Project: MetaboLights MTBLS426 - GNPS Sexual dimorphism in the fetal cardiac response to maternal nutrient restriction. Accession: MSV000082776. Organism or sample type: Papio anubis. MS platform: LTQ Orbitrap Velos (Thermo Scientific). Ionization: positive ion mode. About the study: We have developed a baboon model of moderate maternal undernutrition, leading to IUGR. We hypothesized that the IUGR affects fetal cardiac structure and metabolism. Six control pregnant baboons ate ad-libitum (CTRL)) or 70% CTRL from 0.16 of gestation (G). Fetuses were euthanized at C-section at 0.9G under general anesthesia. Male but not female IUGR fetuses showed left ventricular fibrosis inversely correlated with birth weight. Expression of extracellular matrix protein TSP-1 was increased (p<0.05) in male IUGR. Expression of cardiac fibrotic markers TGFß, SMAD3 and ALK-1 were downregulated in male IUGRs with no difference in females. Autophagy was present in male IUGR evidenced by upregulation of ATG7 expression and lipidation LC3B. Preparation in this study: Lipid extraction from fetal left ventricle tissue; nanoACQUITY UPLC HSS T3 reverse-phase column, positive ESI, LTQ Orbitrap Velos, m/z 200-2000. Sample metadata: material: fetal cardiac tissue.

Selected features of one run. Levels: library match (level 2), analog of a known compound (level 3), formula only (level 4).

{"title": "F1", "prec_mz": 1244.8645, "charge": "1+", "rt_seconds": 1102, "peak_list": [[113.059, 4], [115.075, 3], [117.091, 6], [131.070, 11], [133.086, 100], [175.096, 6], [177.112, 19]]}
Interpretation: No confident match or formula.

{"title": "F2", "prec_mz": 546.3545, "charge": "1+", "rt_seconds": 1117, "peak_list": [[104.107, 35, "C5H14NO+"], [184.073, 100, "C5H15NO4P+"], [258.110, 2], [528.344, 8, "C28H51NO6P+ (H2O lost)"], [546.355, 12, "C28H53NO7P+ (precursor)"]]}
Interpretation: Fragments are those of a lysophosphatidylcholine. Mass fits LPC 20:3, C28H52NO7P, as [M+H]+.

{"title": "F3", "prec_mz": 496.3386, "charge": "1+", "rt_seconds": 1123, "peak_list": [[104.107, 43, "C5H14NO+"], [184.073, 100, "C5H15NO4P+"], [258.110, 3], [313.274, 4], [478.329, 11, "C24H49NO6P+ (H2O lost)"], [496.340, 25, "C24H51NO7P+ (precursor)"]]}
Interpretation: lysophosphatidylcholine; LPC 16:0; C24H50NO7P; [M+H]+.

{"title": "F4", "prec_mz": 478.3275, "charge": "1+", "rt_seconds": 1128, "peak_list": [[125.000, 2, "C2H6O4P+"], [163.016, 4, "C5H8O4P+"], [181.026, 2, "C5H10O5P+"], [184.073, 1, "C5H15NO4P+"], [239.237, 1], [283.263, 1], [419.256, 17, "C21H40O6P+ (C3H9N lost)"], [420.260, 2], [478.329, 100, "C24H49NO6P+ (precursor)"]]}
Interpretation: Ion formula C24H49NO6P+; adduct and structure open. Likely class: Glycerophospholipids. Estimated probability 0.99.

{"title": "F5", "prec_mz": 991.6700, "charge": "1+", "rt_seconds": 1140, "peak_list": [[104.107, 52, "C5H14NO+"], [184.073, 89, "C5H15NO4P+"], [258.110, 3], [313.273, 2], [478.329, 18], [479.332, 2], [496.339, 100], [497.342, 12]]}
Interpretation: Ion formula C48H101N2O14P2+; adduct and structure open. Likely class: Glycerophospholipids. Estimated probability 0.98.

{"title": "F6", "prec_mz": 570.4562, "charge": "1+", "rt_seconds": 1168, "peak_list": [[131.070, 2], [133.086, 100, "C6H13O3+"], [177.112, 31, "C8H17O4+"], [221.138, 4, "C10H21O5+"], [239.149, 3], [283.175, 4], [327.201, 5, "C14H31O8+"], [371.228, 18, "C16H35O9+"]]}
Interpretation: Ion C29H64NO9+, likely [M+NH4]+ of C29H60O9; structure open. Likely class: Organooxygen compounds. Estimated probability 0.92.
Possible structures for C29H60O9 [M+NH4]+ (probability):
- 0.27 CCCCCCCCCCCC(C)OCCOCCOCCOCCOCCOCCOCCOCCO
- 0.18 CCCCCCCCCCCCCOCCOCCOCCOCCOCCOCCOCCOCCO
- 0.55 other

{"title": "F7", "prec_mz": 496.3384, "charge": "1+", "rt_seconds": 1185, "peak_list": [[103.039, 3], [104.107, 45, "C5H14NO+"], [184.073, 100, "C5H15NO4P+"], [258.110, 3], [313.273, 4], [478.329, 12, "C24H49NO6P+ (H2O lost)"], [496.340, 26, "C24H51NO7P+ (precursor)"]]}
Interpretation: lysophosphatidylcholine; LPC 16:0; C24H50NO7P; [M+H]+.

{"title": "F8", "prec_mz": 526.4295, "charge": "1+", "rt_seconds": 1187, "peak_list": [[133.086, 100], [177.112, 27], [195.122, 3], [221.138, 3], [239.149, 5, "C10H23O6+"], [283.175, 6, "C12H27O7+"], [327.201, 21, "C14H31O8+"]]}
Interpretation: Ion C27H60NO8+, likely [M+NH4]+ of C27H56O8; structure open. Likely class: Organooxygen compounds. Estimated probability 0.98.
Possible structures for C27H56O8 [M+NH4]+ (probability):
- 0.17 CCCCCCCCCCCCCOCCOCCOCCOCCOCCOCCOCCO
- 0.09 CCCCCCCCCCCC(C)OCCOCCOCCOCCOCCOCCOCCO (in silico)
- 0.74 other

{"title": "F9", "prec_mz": 518.3210, "charge": "1+", "rt_seconds": 1189, "peak_list": [[104.107, 55, "C5H14NO+"], [146.982, 30, "C2H5NaO4P+"], [184.073, 2], [313.273, 26, "C19H37O3+"], [415.221, 4, "C19H37NaO6P+"], [459.248, 100, "C21H41NaO7P+ (C3H9N lost)"], [462.282, 2]]}
Interpretation: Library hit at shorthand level: LPC 16:0 | C24H50NO7P | [M+Na]+. Belongs to lysophosphatidylcholine.

{"title": "F10", "prec_mz": 482.4041, "charge": "1+", "rt_seconds": 1211, "peak_list": [[133.086, 100], [151.096, 3], [177.112, 33], [195.122, 10, "C8H19O5+"], [221.138, 2], [239.149, 11, "C10H23O6+"], [283.175, 66, "C12H27O7+"]]}
Interpretation: Ion C25H56NO7+, likely [M+NH4]+ of C25H52O7; structure open. Likely class: Organooxygen compounds. Estimated probability 0.90.
Possible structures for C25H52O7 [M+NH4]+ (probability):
- 0.24 CCCCCCCCCCCCCOCCOCCOCCOCCOCCOCCO
- 0.08 CCCCCCCCCCCC(C)OCCOCCOCCOCCOCCOCCO (in silico)
- 0.68 other

{"title": "F11", "prec_mz": 522.3541, "charge": "1+", "rt_seconds": 1218, "peak_list": [[104.107, 44, "C5H14NO+"], [184.073, 100, "C5H15NO4P+"], [258.110, 2], [339.289, 3], [504.345, 11, "C26H51NO6P+ (H2O lost)"], [522.355, 23, "C26H53NO7P+ (precursor)"]]}
Interpretation: LPC 18:1, C26H52NO7P, [M+H]+; lysophosphatidylcholine by its class-specific fragments.

{"title": "F12", "prec_mz": 438.3789, "charge": "1+", "rt_seconds": 1235, "peak_list": [[99.044, 37, "C5H7O2+"], [133.086, 100], [151.096, 11, "C6H15O4+"], [177.112, 22], [195.122, 11, "C8H19O5+"], [239.149, 95, "C10H23O6+"], [266.284, 6], [284.294, 3], [379.284, 4]]}
Interpretation: Ion C23H52NO6+, likely [M+NH4]+ of C23H48O6; structure open. Likely class: Organooxygen compounds. Estimated probability 0.90.
Possible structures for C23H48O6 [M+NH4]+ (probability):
- 0.13 2-[2-[2-[2-(2-tridecoxyethoxy)ethoxy]ethoxy]ethoxy]ethanol, CCCCCCCCCCCCCOCCOCCOCCOCCOCCO
- 0.12 CCCCCCCCCCCC(C)OCCOCCOCCOCCOCCO (in silico)
- 0.75 other

{"title": "F13", "prec_mz": 377.3248, "charge": "1+", "rt_seconds": 1275, "peak_list": [[107.070, 6, "C4H11O3+"], [133.086, 71], [151.096, 16, "C6H15O4+"], [177.112, 13], [192.982, 2], [195.122, 100, "C8H19O5+"], [277.991, 2], [340.336, 2], [345.186, 3]]}
Interpretation: Ion C21H45O5+, likely [M+H]+ of C21H44O5; structure open. Likely class: Organooxygen compounds. Estimated probability 0.98.
Possible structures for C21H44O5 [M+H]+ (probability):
- 0.45 2-[2-[2-(2-tridecoxyethoxy)ethoxy]ethoxy]ethanol, CCCCCCCCCCCCCOCCOCCOCCOCCO
- 0.06 2-[2-[2-[2-(11-methyldodecoxy)ethoxy]ethoxy]ethoxy]ethanol, CC(C)CCCCCCCCCCOCCOCCOCCOCCO
- 0.49 other

{"title": "F14", "prec_mz": 522.3541, "charge": "1+", "rt_seconds": 1285, "peak_list": [[104.107, 30, "C5H14NO+"], [159.065, 6, "C7H11O4+"], [184.073, 100, "C5H15NO4P+"], [339.290, 2], [364.261, 2], [504.345, 8, "C26H51NO6P+ (H2O lost)"], [522.355, 16, "C26H53NO7P+ (precursor)"]]}
Interpretation: Fragments are those of a lysophosphatidylcholine. Mass fits LPC 18:1, C26H52NO7P, as [M+H]+. The chain is known only by its carbons and double bonds.

{"title": "F15", "prec_mz": 263.2362, "charge": "1+", "rt_seconds": 1290, "peak_list": [[93.069, 1, "C7H9+"], [95.085, 10, "C7H11+"], [97.065, 1], [97.101, 1, "C7H13+"], [99.080, 1, "C6H11O+"], [105.070, 1], [107.085, 2, "C8H11+"], [109.101, 10, "C8H13+"], [111.080, 1, "C7H11O+"], [113.096, 1, "C7H13O+"], [119.085, 2, "C9H11+"], [121.101, 3, "C9H13+"], [123.117, 6, "C9H15+"], [127.112, 1], [132.138, 2], [133.101, 3, "C10H13+"], [135.117, 3, "C10H15+"], [137.132, 4, "C10H17+"], [141.127, 1], [147.117, 3, "C11H15+"], [149.132, 4, "C11H17+"], [151.112, 1], [151.148, 5, "C11H19+"], [161.132, 3, "C12H17+"], [163.148, 4, "C12H19+"], [165.164, 6, "C12H21+ (C6H10O lost)"], [175.148, 3, "C13H19+ (C5H12O lost)"], [177.164, 1, "C13H21+ (C5H10O lost)"], [179.179, 2, "C13H23+ (C5H8O lost)"], [181.159, 1], [189.164, 2, "C14H21+ (C4H10O lost)"], [203.180, 1], [207.173, 1], [217.195, 1], [245.226, 23, "C18H29+ (H2O lost)"], [263.237, 100, "C18H31O+ (precursor)"]]}
Interpretation: Ion formula C18H31O+; adduct and structure open. Likely class: Fatty Acyls. Possibly formed in the source. Estimated probability 1.00.

{"title": "F16", "prec_mz": 480.3438, "charge": "1+", "rt_seconds": 1294, "peak_list": [[104.107, 21, "C5H14NO+"], [125.000, 2, "C2H6O4P+"], [181.026, 6, "C5H10O5P+"], [184.073, 8, "C5H15NO4P+"], [240.099, 10, "C8H19NO5P+"], [480.345, 100, "C24H51NO6P+ (precursor)"]]}
Interpretation: Lipid LPC O-16:1 (C24H50NO6P, [M+H]+), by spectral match. (ether lysophosphatidylcholine)

{"title": "F17", "prec_mz": 438.2976, "charge": "1+", "rt_seconds": 1302, "peak_list": [[155.010, 4, "C3H8O5P+"], [266.284, 100, "C18H36N+"], [284.295, 40, "C18H38NO+"], [364.261, 12, "C18H39NO4P+ (C3H6O2 lost)"], [420.288, 19, "C21H43NO5P+ (H2O lost)"], [438.298, 20, "C21H45NO6P+ (precursor)"]]}
Interpretation: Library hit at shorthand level: LPE O-16:1 | C21H44NO6P | [M+H]+. Class: ether lysophosphatidylethanolamine.

{"title": "F18", "prec_mz": 506.3600, "charge": "1+", "rt_seconds": 1305, "peak_list": [[104.107, 22, "C5H14NO+"], [125.000, 2, "C2H6O4P+"], [166.063, 1], [181.026, 7, "C5H10O5P+"], [184.073, 9, "C5H15NO4P+"], [240.099, 11, "C8H19NO5P+"], [365.305, 1, "C23H41O3+"], [446.272, 1], [447.277, 1], [506.360, 100, "C26H53NO6P+ (precursor)"]]}
Interpretation: Lipid LPC O-18:2 (C26H52NO6P, [M+H]+); chains and positions are not fixed. Estimated probability 0.93.
